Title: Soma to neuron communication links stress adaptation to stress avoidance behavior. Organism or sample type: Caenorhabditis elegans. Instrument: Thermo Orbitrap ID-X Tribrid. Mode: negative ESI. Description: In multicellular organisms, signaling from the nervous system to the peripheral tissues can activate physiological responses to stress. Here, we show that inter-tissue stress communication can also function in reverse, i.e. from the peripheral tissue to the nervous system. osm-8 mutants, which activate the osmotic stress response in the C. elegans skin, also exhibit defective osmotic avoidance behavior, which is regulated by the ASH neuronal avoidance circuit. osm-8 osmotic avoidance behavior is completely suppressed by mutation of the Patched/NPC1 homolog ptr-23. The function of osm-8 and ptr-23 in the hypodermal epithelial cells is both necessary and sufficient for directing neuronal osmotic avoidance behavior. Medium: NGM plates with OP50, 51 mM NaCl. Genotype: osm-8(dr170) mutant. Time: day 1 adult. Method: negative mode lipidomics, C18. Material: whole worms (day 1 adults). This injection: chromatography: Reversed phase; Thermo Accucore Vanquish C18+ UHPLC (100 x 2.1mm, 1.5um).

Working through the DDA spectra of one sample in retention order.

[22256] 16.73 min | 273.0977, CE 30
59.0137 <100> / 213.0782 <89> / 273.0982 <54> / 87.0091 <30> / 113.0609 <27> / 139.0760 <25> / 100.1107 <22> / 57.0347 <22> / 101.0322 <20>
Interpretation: Composition C12H17O7-; not identified further. (p = 0.99).
Fragment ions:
- 57.0347 C3H5O-
- 59.0137 C2H3O2-
- 87.0091 C3H3O3-
- 113.0609 C6H9O2-
- 139.0760 C8H11O2-
- 273.0982 C12H17O7- precursor

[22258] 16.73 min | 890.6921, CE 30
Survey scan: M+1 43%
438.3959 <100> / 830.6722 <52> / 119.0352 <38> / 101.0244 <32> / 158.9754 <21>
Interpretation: Lipid HexCer 41:0;O4 (C47H93NO10, [M+CH3COO]-); chains and positions are not fixed. (p = 0.98).
Fragment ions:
- 101.0244 C4H5O3-
- 119.0352 C4H7O4-
- 438.3959 C27H52NO3-
- 830.6722 C47H92NO10- (C2H4O2 lost)

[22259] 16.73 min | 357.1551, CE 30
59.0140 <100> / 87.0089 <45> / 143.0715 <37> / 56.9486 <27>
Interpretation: Composition C17H25O8-; not identified further. (p = 0.97).
Fragment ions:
- 59.0140 C2H3O2-
- 87.0089 C3H3O3-
- 143.0715 C7H11O3-

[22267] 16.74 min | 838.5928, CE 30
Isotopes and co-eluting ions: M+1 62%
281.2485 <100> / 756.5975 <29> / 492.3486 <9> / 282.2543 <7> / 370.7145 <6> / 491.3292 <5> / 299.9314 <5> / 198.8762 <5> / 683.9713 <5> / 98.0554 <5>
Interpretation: Not annotated.

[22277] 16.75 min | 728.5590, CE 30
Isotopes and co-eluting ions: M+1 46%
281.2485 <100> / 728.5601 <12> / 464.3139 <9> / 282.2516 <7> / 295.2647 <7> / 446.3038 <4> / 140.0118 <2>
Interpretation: Composition C41H79NO7P-; not identified further. (p = 1.00).
Fragment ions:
- 281.2485 C18H33O2-
- 295.2647 C19H35O2-
- 446.3038 C23H45NO5P-
- 464.3139 C23H47NO6P-
- 728.5601 C41H79NO7P- precursor

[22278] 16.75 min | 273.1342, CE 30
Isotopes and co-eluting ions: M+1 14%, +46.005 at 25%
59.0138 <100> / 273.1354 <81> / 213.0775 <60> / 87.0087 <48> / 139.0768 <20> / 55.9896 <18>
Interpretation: Composition C13H21O6-; not identified further. (p = 0.99).
Fragment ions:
- 59.0138 C2H3O2-
- 87.0087 C3H3O3-
- 139.0768 C8H11O2-
- 213.0775 C10H13O5- (C3H8O lost)
- 273.1354 C13H21O6- precursor

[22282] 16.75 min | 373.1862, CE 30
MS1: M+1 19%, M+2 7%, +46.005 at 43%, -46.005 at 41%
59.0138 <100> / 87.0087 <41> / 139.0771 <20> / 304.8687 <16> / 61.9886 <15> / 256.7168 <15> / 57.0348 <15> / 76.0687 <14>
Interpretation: Composition C18H29O8-; not identified further. (p = 0.91).
Fragment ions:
- 57.0348 C3H5O-
- 59.0138 C2H3O2-
- 87.0087 C3H3O3-
- 139.0771 C8H11O2-

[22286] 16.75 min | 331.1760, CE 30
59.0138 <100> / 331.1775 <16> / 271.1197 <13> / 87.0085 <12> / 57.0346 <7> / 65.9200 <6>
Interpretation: Composition C16H27O7-; not identified further. (p = 0.98).
Fragment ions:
- 57.0346 C3H5O-
- 59.0138 C2H3O2-
- 87.0085 C3H3O3-
- 331.1775 C16H27O7- precursor

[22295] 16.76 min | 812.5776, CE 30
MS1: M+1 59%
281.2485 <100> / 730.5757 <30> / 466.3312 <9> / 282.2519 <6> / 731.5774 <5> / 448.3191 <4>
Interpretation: Unassigned.

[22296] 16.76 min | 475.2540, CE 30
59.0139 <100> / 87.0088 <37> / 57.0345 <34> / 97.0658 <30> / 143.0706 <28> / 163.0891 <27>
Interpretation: Composition C23H39O10-; not identified further. (p = 0.96).
Fragment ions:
- 57.0345 C3H5O-
- 59.0139 C2H3O2-
- 87.0088 C3H3O3-
- 97.0658 C6H9O-
- 143.0706 C7H11O3-

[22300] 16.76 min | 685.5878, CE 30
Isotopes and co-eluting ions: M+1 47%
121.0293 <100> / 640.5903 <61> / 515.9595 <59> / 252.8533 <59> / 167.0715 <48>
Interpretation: Unknown.

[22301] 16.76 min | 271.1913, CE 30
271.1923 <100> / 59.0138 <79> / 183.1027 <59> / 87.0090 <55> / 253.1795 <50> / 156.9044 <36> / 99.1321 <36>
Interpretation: Composition C15H27O4-; not identified further. (p = 0.99).
Fragment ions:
- 59.0138 C2H3O2-
- 87.0090 C3H3O3-
- 183.1027 C10H15O3- (C5H12O lost)
- 271.1923 C15H27O4- precursor

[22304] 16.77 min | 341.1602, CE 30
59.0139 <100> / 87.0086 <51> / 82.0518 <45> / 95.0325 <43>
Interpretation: Composition C17H25O7-; not identified further. (p = 0.92).
Fragment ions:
- 59.0139 C2H3O2-
- 87.0086 C3H3O3-

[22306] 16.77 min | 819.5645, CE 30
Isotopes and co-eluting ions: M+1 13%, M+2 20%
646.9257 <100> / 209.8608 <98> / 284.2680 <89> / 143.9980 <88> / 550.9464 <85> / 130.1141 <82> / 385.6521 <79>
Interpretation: Unknown.

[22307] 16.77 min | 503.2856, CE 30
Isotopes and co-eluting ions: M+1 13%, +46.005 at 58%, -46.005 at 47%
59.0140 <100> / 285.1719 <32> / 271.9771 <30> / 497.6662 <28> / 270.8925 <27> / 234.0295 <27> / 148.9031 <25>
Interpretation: No annotation.

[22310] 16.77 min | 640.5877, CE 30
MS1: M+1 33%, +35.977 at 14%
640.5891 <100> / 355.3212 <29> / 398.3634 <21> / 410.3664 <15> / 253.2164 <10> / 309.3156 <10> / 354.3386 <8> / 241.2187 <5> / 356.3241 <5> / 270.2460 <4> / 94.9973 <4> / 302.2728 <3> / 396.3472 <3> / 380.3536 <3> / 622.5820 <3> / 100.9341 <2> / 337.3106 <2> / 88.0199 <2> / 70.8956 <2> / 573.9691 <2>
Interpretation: Lipid Cer 39:0;O4 (C39H79NO5, [M-H]-); chains and positions are not fixed. (p = 0.97).
Fragment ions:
- 253.2164 C16H29O2-
- 309.3156 C21H41O-
- 337.3106 C22H41O2-
- 354.3386 C22H44NO2-
- 355.3212 C22H43O3-
- 380.3536 C24H46NO2-
- 396.3472 C24H46NO3-
- 398.3634 C24H48NO3-
- 640.5891 C39H78NO5- precursor

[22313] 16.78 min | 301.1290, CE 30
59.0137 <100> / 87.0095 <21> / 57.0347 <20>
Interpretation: Composition C14H21O7-; not identified further. (p = 0.98).
Fragment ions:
- 57.0347 C3H5O-
- 59.0137 C2H3O2-
- 87.0095 C3H3O3-

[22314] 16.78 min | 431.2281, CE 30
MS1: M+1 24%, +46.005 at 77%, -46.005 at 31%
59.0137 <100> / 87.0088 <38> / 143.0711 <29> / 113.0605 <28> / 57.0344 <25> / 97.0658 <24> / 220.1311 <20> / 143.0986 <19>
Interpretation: Ion formula probably C21H35O9-. (p = 0.85).
Fragment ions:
- 57.0344 C3H5O-
- 59.0137 C2H3O2-
- 87.0088 C3H3O3-
- 97.0658 C6H9O-
- 113.0605 C6H9O2-
- 143.0711 C7H11O3-
